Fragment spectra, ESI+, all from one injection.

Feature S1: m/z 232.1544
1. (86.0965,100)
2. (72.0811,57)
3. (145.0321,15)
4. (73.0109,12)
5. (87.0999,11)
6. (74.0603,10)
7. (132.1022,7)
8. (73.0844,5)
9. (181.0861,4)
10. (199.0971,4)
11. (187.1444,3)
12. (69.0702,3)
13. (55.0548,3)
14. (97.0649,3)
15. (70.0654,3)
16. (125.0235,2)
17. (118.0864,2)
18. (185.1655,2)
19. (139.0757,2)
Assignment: Ion formula C11H22NO4+; adduct and structure open. Elutes at 0.8 min.
Peak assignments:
- 72.0811 = C4H10N+
- 74.0603 = C3H8NO+
- 86.0965 = C5H12N+
- 132.1022 = C6H14NO2+

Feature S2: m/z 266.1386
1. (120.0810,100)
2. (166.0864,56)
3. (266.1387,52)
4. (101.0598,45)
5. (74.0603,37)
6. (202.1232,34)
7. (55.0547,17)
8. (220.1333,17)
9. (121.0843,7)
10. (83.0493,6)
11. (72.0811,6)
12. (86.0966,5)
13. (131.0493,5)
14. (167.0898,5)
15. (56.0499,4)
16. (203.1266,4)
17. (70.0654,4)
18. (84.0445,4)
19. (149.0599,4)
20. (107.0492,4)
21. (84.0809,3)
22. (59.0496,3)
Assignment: Ion formula C14H20NO4+; adduct and structure open. Elutes at 1.1 min.
Peak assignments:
- 55.0547 = C4H7+
- 72.0811 = C4H10N+
- 74.0603 = C3H8NO+
- 83.0493 = C5H7O+
- 86.0966 = C5H12N+
- 101.0598 = C5H9O2+
- 120.0810 = C8H10N+
- 131.0493 = C9H7O+
- 166.0864 = C9H12NO2+
- 202.1232 = C13H16NO+
- 220.1333 = C13H18NO2+
- 266.1387 = C14H20NO4+ (precursor)

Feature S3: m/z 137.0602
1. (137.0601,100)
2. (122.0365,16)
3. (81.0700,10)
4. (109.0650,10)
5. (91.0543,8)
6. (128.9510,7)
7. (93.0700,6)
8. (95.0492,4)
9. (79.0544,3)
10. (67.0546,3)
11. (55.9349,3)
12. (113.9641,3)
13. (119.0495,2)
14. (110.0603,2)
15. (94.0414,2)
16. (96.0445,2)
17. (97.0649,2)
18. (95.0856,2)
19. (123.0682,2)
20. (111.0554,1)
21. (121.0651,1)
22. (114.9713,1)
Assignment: Ion formula C8H9O2+; adduct and structure open. May be an in-source fragment. Elutes at 1.1 min.
Peak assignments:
- 67.0546 = C5H7+
- 79.0544 = C6H7+
- 81.0700 = C6H9+
- 91.0543 = C7H7+
- 93.0700 = C7H9+
- 94.0414 = C6H6O+•
- 95.0492 = C6H7O+
- 109.0650 = C7H9O+
- 119.0495 = C8H7O+
- 122.0365 = C7H6O2+•
- 137.0601 = C8H9O2+ (precursor)

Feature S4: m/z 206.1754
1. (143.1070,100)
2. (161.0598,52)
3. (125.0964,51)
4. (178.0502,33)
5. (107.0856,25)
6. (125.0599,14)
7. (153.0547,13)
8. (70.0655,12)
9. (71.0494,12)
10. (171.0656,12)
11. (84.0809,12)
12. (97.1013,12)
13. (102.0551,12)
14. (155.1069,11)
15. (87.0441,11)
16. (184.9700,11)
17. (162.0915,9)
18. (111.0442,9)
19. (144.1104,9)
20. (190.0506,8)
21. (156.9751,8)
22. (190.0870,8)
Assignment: Ion C10H24NO3+, likely [M+NH4]+ of C10H20O3; structure open. Elutes at 0.9 min.
Peak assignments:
- 71.0494 = C4H7O+
- 87.0441 = C4H7O2+
- 97.1013 = C7H13+
- 107.0856 = C8H11+
- 125.0964 = C8H13O+
- 143.1070 = C8H15O2+

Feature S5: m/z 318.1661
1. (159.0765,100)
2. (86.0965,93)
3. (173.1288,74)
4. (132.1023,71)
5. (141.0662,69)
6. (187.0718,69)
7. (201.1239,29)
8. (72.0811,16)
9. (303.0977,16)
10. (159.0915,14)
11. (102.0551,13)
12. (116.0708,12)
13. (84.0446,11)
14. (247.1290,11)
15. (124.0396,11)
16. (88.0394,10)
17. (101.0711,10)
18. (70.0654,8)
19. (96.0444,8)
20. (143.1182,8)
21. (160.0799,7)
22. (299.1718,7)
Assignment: Ion C13H24N3O6+, likely [M+H]+ of C13H23N3O6; structure open. Elutes at 0.9 min.
Peak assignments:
- 70.0654 = C4H8N+
- 72.0811 = C4H10N+
- 84.0446 = C4H6NO+
- 86.0965 = C5H12N+
- 88.0394 = C3H6NO2+
- 96.0444 = C5H6NO+
- 101.0711 = C4H9N2O+
- 102.0551 = C4H8NO2+
- 116.0708 = C5H10NO2+
- 124.0396 = C6H6NO2+
- 132.1023 = C6H14NO2+
- 141.0662 = C6H9N2O2+
- 143.1182 = C7H15N2O+
- 159.0765 = C6H11N2O3+
- 159.0915 = C10H11N2+
- 173.1288 = C8H17N2O2+
- 187.0718 = C7H11N2O4+
- 201.1239 = C9H17N2O3+
- 247.1290 = C10H19N2O5+

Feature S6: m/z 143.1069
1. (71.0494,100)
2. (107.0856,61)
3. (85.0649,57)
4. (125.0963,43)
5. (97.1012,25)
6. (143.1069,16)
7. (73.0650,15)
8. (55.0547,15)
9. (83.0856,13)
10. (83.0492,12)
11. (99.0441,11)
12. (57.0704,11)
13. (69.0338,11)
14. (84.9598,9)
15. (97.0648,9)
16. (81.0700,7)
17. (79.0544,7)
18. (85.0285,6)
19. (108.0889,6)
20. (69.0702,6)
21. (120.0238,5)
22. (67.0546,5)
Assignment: Ion formula C8H15O2+; adduct and structure open. Elutes at 0.9 min.
Peak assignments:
- 55.0547 = C4H7+
- 57.0704 = C4H9+
- 67.0546 = C5H7+
- 69.0338 = C4H5O+
- 69.0702 = C5H9+
- 71.0494 = C4H7O+
- 73.0650 = C4H9O+
- 79.0544 = C6H7+
- 81.0700 = C6H9+
- 83.0492 = C5H7O+
- 83.0856 = C6H11+
- 85.0285 = C4H5O2+
- 85.0649 = C5H9O+
- 97.0648 = C6H9O+
- 97.1012 = C7H13+
- 99.0441 = C5H7O2+
- 107.0856 = C8H11+
- 125.0963 = C8H13O+
- 143.1069 = C8H15O2+ (precursor)

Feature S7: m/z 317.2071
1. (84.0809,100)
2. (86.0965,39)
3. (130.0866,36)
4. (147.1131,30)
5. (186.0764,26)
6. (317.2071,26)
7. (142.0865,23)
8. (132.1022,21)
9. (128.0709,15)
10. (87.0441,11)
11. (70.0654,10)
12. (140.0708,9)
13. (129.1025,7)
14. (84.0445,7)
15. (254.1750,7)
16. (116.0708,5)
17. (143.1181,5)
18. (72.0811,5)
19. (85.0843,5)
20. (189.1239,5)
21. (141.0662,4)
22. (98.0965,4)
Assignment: Ion C15H29N2O5+, likely [M+H]+ of C15H28N2O5; structure open. Elutes at 1.2 min.
Peak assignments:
- 70.0654 = C4H8N+
- 72.0811 = C4H10N+
- 84.0445 = C4H6NO+
- 84.0809 = C5H10N+
- 86.0965 = C5H12N+
- 87.0441 = C4H7O2+
- 98.0965 = C6H12N+
- 116.0708 = C5H10NO2+
- 128.0709 = C6H10NO2+
- 129.1025 = C6H13N2O+
- 130.0866 = C6H12NO2+
- 132.1022 = C6H14NO2+
- 140.0708 = C7H10NO2+
- 141.0662 = C6H9N2O2+
- 142.0865 = C7H12NO2+
- 143.1181 = C7H15N2O+
- 147.1131 = C6H15N2O2+
- 186.0764 = C8H12NO4+
- 189.1239 = C8H17N2O3+
- 254.1750 = C14H24NO3+
- 317.2071 = C15H29N2O5+ (precursor)
Possible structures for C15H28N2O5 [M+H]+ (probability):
- 9-[[(5S)-5-amino-5-carboxypentyl]amino]-9-oxononanoic acid, NC(CCCCNC(=O)CCCCCCCC(=O)O)C(=O)O, p=13%
- 9-[[(1S)-5-amino-1-carboxypentyl]amino]-9-oxononanoic acid, NCCCCC(NC(=O)CCCCCCCC(=O)O)C(=O)O (in silico), p=4%
- other, p=83%

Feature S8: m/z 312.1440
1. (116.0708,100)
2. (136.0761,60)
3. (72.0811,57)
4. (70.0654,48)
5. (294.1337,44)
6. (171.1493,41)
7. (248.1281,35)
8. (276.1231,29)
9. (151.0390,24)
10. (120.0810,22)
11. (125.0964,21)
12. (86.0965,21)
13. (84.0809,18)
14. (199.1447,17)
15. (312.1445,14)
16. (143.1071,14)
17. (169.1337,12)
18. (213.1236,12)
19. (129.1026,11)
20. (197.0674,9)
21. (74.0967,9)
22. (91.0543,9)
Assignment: Best ion formula, uncertain: C15H22NO6+. Elutes at 0.9 min.
Peak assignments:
- 70.0654 = C4H8N+
- 72.0811 = C4H10N+
- 74.0967 = C4H12N+
- 84.0809 = C5H10N+
- 86.0965 = C5H12N+
- 91.0543 = C7H7+
- 116.0708 = C5H10NO2+
- 120.0810 = C8H10N+
- 125.0964 = C8H13O+
- 136.0761 = C8H10NO+
- 143.1071 = C8H15O2+
- 151.0390 = C8H7O3+
- 248.1281 = C14H18NO3+
- 276.1231 = C15H18NO4+
- 294.1337 = C15H20NO5+
- 312.1445 = C15H22NO6+ (precursor)

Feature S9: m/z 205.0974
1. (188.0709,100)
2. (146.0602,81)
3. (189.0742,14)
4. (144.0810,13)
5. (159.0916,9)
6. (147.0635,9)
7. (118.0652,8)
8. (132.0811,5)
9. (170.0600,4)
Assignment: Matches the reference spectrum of Tryptophan. Formula C11H12N2O2, ion [M+H]+, structure NC(Cc1c[nH]c2ccccc12)C(=O)O. The isomer O=C(O)CNCc1c[nH]c2ccccc12 fits about as well. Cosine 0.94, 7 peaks. Elutes at 1.0 min.
Peak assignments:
- 118.0652 = C8H8N+
- 132.0811 = C9H10N+
- 144.0810 = C10H10N+
- 146.0602 = C9H8NO+
- 159.0916 = C10H11N2+
- 170.0600 = C11H8NO+
- 188.0709 = C11H10NO2+

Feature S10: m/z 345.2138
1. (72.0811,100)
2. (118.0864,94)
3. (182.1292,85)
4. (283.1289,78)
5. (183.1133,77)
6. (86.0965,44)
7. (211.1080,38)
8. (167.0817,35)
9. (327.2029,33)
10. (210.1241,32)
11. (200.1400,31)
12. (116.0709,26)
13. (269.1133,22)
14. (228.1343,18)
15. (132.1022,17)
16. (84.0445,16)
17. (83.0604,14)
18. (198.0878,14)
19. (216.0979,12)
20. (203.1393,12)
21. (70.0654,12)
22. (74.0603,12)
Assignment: Ion C15H29N4O5+, likely [M+H]+ of C15H28N4O5; structure open. Elutes at 0.8 min.
Peak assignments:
- 70.0654 = C4H8N+
- 72.0811 = C4H10N+
- 74.0603 = C3H8NO+
- 83.0604 = C4H7N2+
- 84.0445 = C4H6NO+
- 86.0965 = C5H12N+
- 116.0709 = C5H10NO2+
- 118.0864 = C5H12NO2+
- 132.1022 = C6H14NO2+
- 167.0817 = C8H11N2O2+
- 182.1292 = C9H16N3O+
- 183.1133 = C9H15N2O2+
- 198.0878 = C8H12N3O3+
- 200.1400 = C9H18N3O2+
- 203.1393 = C9H19N2O3+
- 210.1241 = C10H16N3O2+
- 211.1080 = C10H15N2O3+
- 216.0979 = C8H14N3O4+
- 228.1343 = C10H18N3O3+
- 327.2029 = C15H27N4O4+
Possible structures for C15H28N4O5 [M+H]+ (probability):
- Gln-Val-Val, CC(C)C(NC(=O)C(NC(=O)C(N)CCC(N)=O)C(C)C)C(=O)O, p=24%
- other, p=76%

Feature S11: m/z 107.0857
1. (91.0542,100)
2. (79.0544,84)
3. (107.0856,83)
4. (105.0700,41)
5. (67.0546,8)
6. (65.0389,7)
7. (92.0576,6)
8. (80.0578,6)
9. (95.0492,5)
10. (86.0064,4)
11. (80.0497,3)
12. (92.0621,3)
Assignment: Ion formula C8H11+; adduct and structure open. Elutes at 0.9 min.
Peak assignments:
- 65.0389 = C5H5+
- 67.0546 = C5H7+
- 79.0544 = C6H7+
- 91.0542 = C7H7+
- 107.0856 = C8H11+ (precursor)
Possible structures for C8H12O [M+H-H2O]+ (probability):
- 2,5-dimethylcyclohexa-2,4-dien-1-ol, CC1=CC=C(C)C(O)C1, p=7%
- 1,5-dimethylcyclohexa-2,4-dien-1-ol, CC1=CC=CC(C)(O)C1, p=6%
- 1,4-dimethylcyclohexa-2,4-dien-1-ol, CC1=CCC(C)(O)C=C1, p=5%
- other, p=82%

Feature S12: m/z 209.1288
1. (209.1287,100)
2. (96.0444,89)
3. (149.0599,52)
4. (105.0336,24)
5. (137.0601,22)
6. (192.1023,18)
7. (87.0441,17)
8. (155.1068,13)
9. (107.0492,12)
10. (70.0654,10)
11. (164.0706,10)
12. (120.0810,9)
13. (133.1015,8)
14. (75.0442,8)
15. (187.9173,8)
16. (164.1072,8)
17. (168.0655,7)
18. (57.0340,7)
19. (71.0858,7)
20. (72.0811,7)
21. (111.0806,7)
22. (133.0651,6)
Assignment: Ion formula C11H17N2O2+; adduct and structure open. Elutes at 1.0 min.
Peak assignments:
- 57.0340 = C3H5O+
- 70.0654 = C4H8N+
- 71.0858 = C5H11+
- 72.0811 = C4H10N+
- 75.0442 = C3H7O2+
- 87.0441 = C4H7O2+
- 96.0444 = C5H6NO+
- 105.0336 = C7H5O+
- 107.0492 = C7H7O+
- 111.0806 = C7H11O+
- 120.0810 = C8H10N+
- 133.0651 = C9H9O+
- 133.1015 = C10H13+
- 137.0601 = C8H9O2+
- 149.0599 = C9H9O2+
- 155.1068 = C9H15O2+
- 164.0706 = C9H10NO2+
- 164.1072 = C10H14NO+
- 192.1023 = C11H14NO2+
- 209.1287 = C11H17N2O2+ (precursor)

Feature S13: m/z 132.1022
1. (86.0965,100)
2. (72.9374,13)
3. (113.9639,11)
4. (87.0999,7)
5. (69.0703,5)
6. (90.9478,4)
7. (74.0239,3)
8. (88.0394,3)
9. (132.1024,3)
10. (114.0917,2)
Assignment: Ion C6H14NO2+, likely [M+H]+ of C6H13NO2; structure open. Elutes at 1.1 min.
Peak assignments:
- 69.0703 = C5H9+
- 86.0965 = C5H12N+
- 132.1024 = C6H14NO2+ (precursor)
Possible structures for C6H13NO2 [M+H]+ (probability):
- Leucine, CC(C)CC(N)C(=O)O, p=22%
- Isoleucine, CCC(C)C(N)C(=O)O, p=12%
- Norleucine, CCCCC(N)C(=O)O, p=5%
- other, p=61%

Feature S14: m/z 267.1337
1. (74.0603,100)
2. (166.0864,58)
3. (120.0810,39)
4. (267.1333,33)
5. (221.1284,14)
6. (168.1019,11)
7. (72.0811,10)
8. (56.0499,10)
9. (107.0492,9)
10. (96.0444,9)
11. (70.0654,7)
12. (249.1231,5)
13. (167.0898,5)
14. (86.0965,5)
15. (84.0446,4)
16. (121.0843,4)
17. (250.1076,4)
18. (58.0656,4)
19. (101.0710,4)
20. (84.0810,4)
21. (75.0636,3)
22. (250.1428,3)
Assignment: H-Thr-Phe-OH, C13H18N2O4, [M+H]+, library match (level 2). SMILES c1(CC(NC(=O)C(N)C(C)O)C(=O)O)ccccc1. Elutes at 1.0 min.
Peak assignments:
- 56.0499 = C3H6N+
- 58.0656 = C3H8N+
- 70.0654 = C4H8N+
- 72.0811 = C4H10N+
- 74.0603 = C3H8NO+
- 84.0446 = C4H6NO+
- 84.0810 = C5H10N+
- 86.0965 = C5H12N+
- 96.0444 = C5H6NO+
- 101.0710 = C4H9N2O+
- 120.0810 = C8H10N+ phenylalanine immonium
- 166.0864 = C9H12NO2+
- 221.1284 = C12H17N2O2+
- 249.1231 = C13H17N2O3+
- 267.1333 = C13H19N2O4+ (precursor)

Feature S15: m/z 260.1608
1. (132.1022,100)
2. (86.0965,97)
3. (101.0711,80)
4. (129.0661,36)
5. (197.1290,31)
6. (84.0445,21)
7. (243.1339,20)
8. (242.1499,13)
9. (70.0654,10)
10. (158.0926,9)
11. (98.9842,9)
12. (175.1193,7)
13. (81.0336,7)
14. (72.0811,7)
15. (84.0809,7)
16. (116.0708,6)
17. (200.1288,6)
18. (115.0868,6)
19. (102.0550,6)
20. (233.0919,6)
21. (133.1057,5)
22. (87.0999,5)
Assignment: Ion C11H22N3O4+, likely [M+H]+ of C11H21N3O4; structure open. Likely class: Carboxylic acids and derivatives. Elutes at 0.8 min.
Peak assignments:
- 70.0654 = C4H8N+
- 72.0811 = C4H10N+
- 81.0336 = C5H5O+
- 84.0445 = C4H6NO+
- 84.0809 = C5H10N+
- 86.0965 = C5H12N+
- 101.0711 = C4H9N2O+
- 102.0550 = C4H8NO2+
- 115.0868 = C5H11N2O+
- 116.0708 = C5H10NO2+
- 129.0661 = C5H9N2O2+
- 132.1022 = C6H14NO2+
- 158.0926 = C6H12N3O2+
- 197.1290 = C10H17N2O2+
- 200.1288 = C10H18NO3+
- 242.1499 = C11H20N3O3+
- 243.1339 = C11H19N2O4+

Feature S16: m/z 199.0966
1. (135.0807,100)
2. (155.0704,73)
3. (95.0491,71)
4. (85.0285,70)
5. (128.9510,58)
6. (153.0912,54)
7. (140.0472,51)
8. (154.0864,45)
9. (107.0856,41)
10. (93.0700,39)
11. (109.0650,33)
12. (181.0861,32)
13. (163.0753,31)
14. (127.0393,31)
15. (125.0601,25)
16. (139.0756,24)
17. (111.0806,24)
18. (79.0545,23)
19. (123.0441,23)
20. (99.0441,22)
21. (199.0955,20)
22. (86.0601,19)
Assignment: Precursor ion composition C10H15O4+; no structure assigned. Elutes at 1.1 min.
Peak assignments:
- 79.0545 = C6H7+
- 85.0285 = C4H5O2+
- 93.0700 = C7H9+
- 95.0491 = C6H7O+
- 99.0441 = C5H7O2+
- 107.0856 = C8H11+
- 109.0650 = C7H9O+
- 111.0806 = C7H11O+
- 123.0441 = C7H7O2+
- 125.0601 = C7H9O2+
- 127.0393 = C6H7O3+
- 135.0807 = C9H11O+
- 139.0756 = C8H11O2+
- 140.0472 = C7H8O3+•
- 153.0912 = C9H13O2+
- 155.0704 = C8H11O3+
- 163.0753 = C10H11O2+
- 181.0861 = C10H13O3+
- 199.0955 = C10H15O4+ (precursor)

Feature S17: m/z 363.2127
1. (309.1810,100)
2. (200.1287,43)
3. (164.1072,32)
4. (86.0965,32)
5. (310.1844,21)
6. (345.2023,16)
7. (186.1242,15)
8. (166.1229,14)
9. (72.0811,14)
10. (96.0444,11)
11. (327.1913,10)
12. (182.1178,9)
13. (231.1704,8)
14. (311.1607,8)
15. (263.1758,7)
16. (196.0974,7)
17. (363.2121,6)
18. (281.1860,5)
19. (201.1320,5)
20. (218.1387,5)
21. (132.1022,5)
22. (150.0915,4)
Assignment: Ion C16H31N2O7+, likely [M+H]+ of C16H30N2O7; structure open. Elutes at 0.9 min.
Peak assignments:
- 72.0811 = C4H10N+
- 86.0965 = C5H12N+
- 96.0444 = C5H6NO+
- 132.1022 = C6H14NO2+
- 150.0915 = C9H12NO+
- 164.1072 = C10H14NO+
- 166.1229 = C10H16NO+
- 182.1178 = C10H16NO2+
- 196.0974 = C10H14NO3+
- 200.1287 = C10H18NO3+
- 218.1387 = C10H20NO4+
- 231.1704 = C11H23N2O3+
- 263.1758 = C15H23N2O2+
- 281.1860 = C15H25N2O3+
- 309.1810 = C16H25N2O4+
- 311.1607 = C15H23N2O5+
- 327.1913 = C16H27N2O5+
- 345.2023 = C16H29N2O6+
- 363.2121 = C16H31N2O7+ (precursor)

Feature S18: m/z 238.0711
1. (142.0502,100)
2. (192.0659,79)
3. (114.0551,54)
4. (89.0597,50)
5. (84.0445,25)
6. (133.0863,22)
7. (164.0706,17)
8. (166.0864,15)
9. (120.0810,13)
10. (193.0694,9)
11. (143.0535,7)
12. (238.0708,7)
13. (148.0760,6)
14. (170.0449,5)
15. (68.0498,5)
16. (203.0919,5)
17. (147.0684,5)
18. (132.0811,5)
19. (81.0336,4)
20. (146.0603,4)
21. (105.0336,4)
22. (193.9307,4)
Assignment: Ion formula C11H12NO5+; adduct and structure open. Elutes at 1.1 min.
Peak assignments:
- 68.0498 = C4H6N+
- 81.0336 = C5H5O+
- 84.0445 = C4H6NO+
- 114.0551 = C5H8NO2+
- 120.0810 = C8H10N+
- 132.0811 = C9H10N+
- 142.0502 = C6H8NO3+
- 146.0603 = C9H8NO+
- 148.0760 = C9H10NO+
- 164.0706 = C9H10NO2+
- 166.0864 = C9H12NO2+
- 170.0449 = C7H8NO4+
- 192.0659 = C10H10NO3+
- 238.0708 = C11H12NO5+ (precursor)

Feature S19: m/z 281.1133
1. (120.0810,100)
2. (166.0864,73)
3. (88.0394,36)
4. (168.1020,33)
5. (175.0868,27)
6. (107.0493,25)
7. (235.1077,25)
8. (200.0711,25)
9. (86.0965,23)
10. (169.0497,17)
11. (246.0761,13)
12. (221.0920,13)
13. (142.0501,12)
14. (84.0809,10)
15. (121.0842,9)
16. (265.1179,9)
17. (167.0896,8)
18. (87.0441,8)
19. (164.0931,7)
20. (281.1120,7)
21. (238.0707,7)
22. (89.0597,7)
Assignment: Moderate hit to Asp-Phe, NC(CC(=O)O)C(O)=NC(Cc1ccccc1)C(=O)O; C13H16N2O5 as [M+H]+. The formula is firmer than the structure. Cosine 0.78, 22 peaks. Elutes at 1.1 min.
Peak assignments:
- 88.0394 = C3H6NO2+
- 107.0493 = C7H7O+
- 120.0810 = C8H10N+
- 166.0864 = C9H12NO2+
- 175.0868 = C10H11N2O+
- 200.0711 = C12H10NO2+
- 221.0920 = C11H13N2O3+
- 235.1077 = C12H15N2O3+
- 246.0761 = C13H12NO4+
- 281.1120 = C13H17N2O5+ (precursor)

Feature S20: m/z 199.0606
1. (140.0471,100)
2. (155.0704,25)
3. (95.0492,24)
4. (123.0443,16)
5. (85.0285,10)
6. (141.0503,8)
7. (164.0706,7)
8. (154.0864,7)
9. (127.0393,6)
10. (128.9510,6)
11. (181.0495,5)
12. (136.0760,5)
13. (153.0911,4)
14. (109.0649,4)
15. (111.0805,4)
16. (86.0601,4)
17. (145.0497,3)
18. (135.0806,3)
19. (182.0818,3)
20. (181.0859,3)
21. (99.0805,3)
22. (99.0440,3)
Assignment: Formula C9H10O5, ion [M+H]+. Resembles Syringic acid (COc1cc(C(=O)O)cc(OC)c1O) but not peak for peak; possibly an isomer. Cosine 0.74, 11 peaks. Elutes at 1.0 min.
Peak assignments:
- 95.0492 = C6H7O+
- 123.0443 = C7H7O2+
- 127.0393 = C6H7O3+
- 140.0471 = C7H8O3+•
- 155.0704 = C8H11O3+
- 181.0495 = C9H9O4+

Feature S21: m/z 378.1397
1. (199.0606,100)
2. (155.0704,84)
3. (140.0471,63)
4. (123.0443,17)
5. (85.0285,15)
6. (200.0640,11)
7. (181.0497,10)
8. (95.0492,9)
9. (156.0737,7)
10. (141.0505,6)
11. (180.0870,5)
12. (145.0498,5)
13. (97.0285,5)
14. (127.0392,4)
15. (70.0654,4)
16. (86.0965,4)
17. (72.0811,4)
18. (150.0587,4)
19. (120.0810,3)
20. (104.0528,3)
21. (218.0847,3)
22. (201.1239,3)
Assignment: [M+NH4]+ of C15H20O10: Glucosyringic acid, COc1cc(C(=O)O)cc(OC)c1OC1OC(CO)C(O)C(O)C1O, or an isomer much like it. Elutes at 1.0 min.
Peak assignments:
- 85.0285 = C4H5O2+
- 95.0492 = C6H7O+
- 97.0285 = C5H5O2+
- 123.0443 = C7H7O2+
- 127.0392 = C6H7O3+
- 140.0471 = C7H8O3+•
- 145.0498 = C6H9O4+
- 155.0704 = C8H11O3+
- 180.0870 = C6H14NO5+
- 181.0497 = C9H9O4+
- 199.0606 = C9H11O5+
Possible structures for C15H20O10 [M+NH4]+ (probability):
- Glucosyringic acid, COc1cc(C(=O)O)cc(OC)c1OC1OC(CO)C(O)C(O)C1O, p=40%
- Benzoic acid + 1O, 2MeO, O-Hex, COc1cc(C(=O)OC2OC(CO)C(O)C(O)C2O)cc(OC)c1O, p=12%
- other, p=48%

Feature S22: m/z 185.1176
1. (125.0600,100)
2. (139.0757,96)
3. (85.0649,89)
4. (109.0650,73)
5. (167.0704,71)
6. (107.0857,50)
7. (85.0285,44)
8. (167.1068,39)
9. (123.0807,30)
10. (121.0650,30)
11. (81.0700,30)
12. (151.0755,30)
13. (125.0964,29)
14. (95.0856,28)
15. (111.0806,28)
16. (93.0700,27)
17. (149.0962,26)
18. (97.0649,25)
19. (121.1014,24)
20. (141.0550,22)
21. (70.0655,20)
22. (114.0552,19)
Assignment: Precursor ion composition C10H17O3+; no structure assigned. Elutes at 1.1 min.
Peak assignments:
- 81.0700 = C6H9+
- 85.0285 = C4H5O2+
- 85.0649 = C5H9O+
- 93.0700 = C7H9+
- 95.0856 = C7H11+
- 97.0649 = C6H9O+
- 107.0857 = C8H11+
- 109.0650 = C7H9O+
- 111.0806 = C7H11O+
- 121.0650 = C8H9O+
- 121.1014 = C9H13+
- 123.0807 = C8H11O+
- 125.0600 = C7H9O2+
- 125.0964 = C8H13O+
- 139.0757 = C8H11O2+
- 141.0550 = C7H9O3+
- 149.0962 = C10H13O+
- 151.0755 = C9H11O2+
- 167.1068 = C10H15O2+

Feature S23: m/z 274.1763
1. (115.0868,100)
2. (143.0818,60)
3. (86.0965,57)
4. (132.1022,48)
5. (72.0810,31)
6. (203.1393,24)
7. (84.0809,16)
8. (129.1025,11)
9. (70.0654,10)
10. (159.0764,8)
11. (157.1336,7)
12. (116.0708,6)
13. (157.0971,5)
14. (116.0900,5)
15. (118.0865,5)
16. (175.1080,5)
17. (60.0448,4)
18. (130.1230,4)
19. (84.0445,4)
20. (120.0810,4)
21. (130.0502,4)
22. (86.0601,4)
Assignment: Ion C12H24N3O4+, likely [M+H]+ of C12H23N3O4; structure open. Elutes at 1.0 min.
Peak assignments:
- 60.0448 = C2H6NO+
- 70.0654 = C4H8N+
- 72.0810 = C4H10N+
- 84.0445 = C4H6NO+
- 84.0809 = C5H10N+
- 86.0965 = C5H12N+
- 115.0868 = C5H11N2O+
- 116.0708 = C5H10NO2+
- 118.0865 = C5H12NO2+
- 129.1025 = C6H13N2O+
- 130.1230 = C7H16NO+
- 132.1022 = C6H14NO2+
- 143.0818 = C6H11N2O2+
- 157.0971 = C7H13N2O2+
- 157.1336 = C8H17N2O+
- 159.0764 = C6H11N2O3+
- 175.1080 = C7H15N2O3+
- 203.1393 = C9H19N2O3+

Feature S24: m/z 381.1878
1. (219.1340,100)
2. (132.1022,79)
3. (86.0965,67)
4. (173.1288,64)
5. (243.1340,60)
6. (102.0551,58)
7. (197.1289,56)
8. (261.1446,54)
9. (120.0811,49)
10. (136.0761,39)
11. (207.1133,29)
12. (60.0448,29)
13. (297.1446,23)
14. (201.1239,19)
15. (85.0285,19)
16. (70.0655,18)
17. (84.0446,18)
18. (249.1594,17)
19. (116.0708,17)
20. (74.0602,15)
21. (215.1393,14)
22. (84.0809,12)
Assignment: Ion C15H29N2O9+, likely [M+H]+ of C15H28N2O9; structure open. Likely class: Carboxylic acids and derivatives. Elutes at 1.0 min.
Peak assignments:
- 60.0448 = C2H6NO+
- 70.0655 = C4H8N+
- 74.0602 = C3H8NO+
- 84.0446 = C4H6NO+
- 84.0809 = C5H10N+
- 85.0285 = C4H5O2+
- 86.0965 = C5H12N+
- 102.0551 = C4H8NO2+
- 116.0708 = C5H10NO2+
- 120.0811 = C8H10N+
- 132.1022 = C6H14NO2+
- 136.0761 = C8H10NO+
- 173.1288 = C8H17N2O2+
- 197.1289 = C10H17N2O2+
- 201.1239 = C9H17N2O3+
- 207.1133 = C11H15N2O2+
- 215.1393 = C10H19N2O3+
- 219.1340 = C9H19N2O4+
- 243.1340 = C11H19N2O4+
- 249.1594 = C14H21N2O2+
- 261.1446 = C11H21N2O5+
- 297.1446 = C14H21N2O5+

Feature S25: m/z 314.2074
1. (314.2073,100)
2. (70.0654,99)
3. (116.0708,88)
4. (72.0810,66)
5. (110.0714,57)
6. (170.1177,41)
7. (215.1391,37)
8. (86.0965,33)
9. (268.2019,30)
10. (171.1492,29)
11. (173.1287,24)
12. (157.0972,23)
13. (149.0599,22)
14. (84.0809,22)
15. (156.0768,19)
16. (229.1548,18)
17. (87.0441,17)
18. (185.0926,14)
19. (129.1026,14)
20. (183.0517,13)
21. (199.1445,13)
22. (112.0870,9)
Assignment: Ion C15H28N3O4+, likely [M+H]+ of C15H27N3O4; structure open. Elutes at 1.1 min.
Peak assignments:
- 70.0654 = C4H8N+
- 72.0810 = C4H10N+
- 84.0809 = C5H10N+
- 86.0965 = C5H12N+
- 87.0441 = C4H7O2+
- 110.0714 = C5H8N3+
- 112.0870 = C5H10N3+
- 116.0708 = C5H10NO2+
- 129.1026 = C6H13N2O+
- 149.0599 = C9H9O2+
- 156.0768 = C6H10N3O2+
- 157.0972 = C7H13N2O2+
- 170.1177 = C9H16NO2+
- 171.1492 = C9H19N2O+
- 173.1287 = C8H17N2O2+
- 185.0926 = C8H13N2O3+
- 199.1445 = C10H19N2O2+
- 215.1391 = C10H19N2O3+
- 229.1548 = C11H21N2O3+
- 268.2019 = C14H26N3O2+
- 314.2073 = C15H28N3O4+ (precursor)
Possible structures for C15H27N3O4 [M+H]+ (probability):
- Val-Val-Pro, CC(C)C(N)C(=O)NC(C(=O)N1CCCC1C(=O)O)C(C)C, p=16%
- other, p=84%

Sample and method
Organism or sample type: Homo sapiens
Mass spectrometer: Q Exactive
Study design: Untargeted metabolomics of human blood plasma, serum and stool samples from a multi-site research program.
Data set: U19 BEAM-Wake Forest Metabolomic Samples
Keywords: Serum, Plasma, Fecal
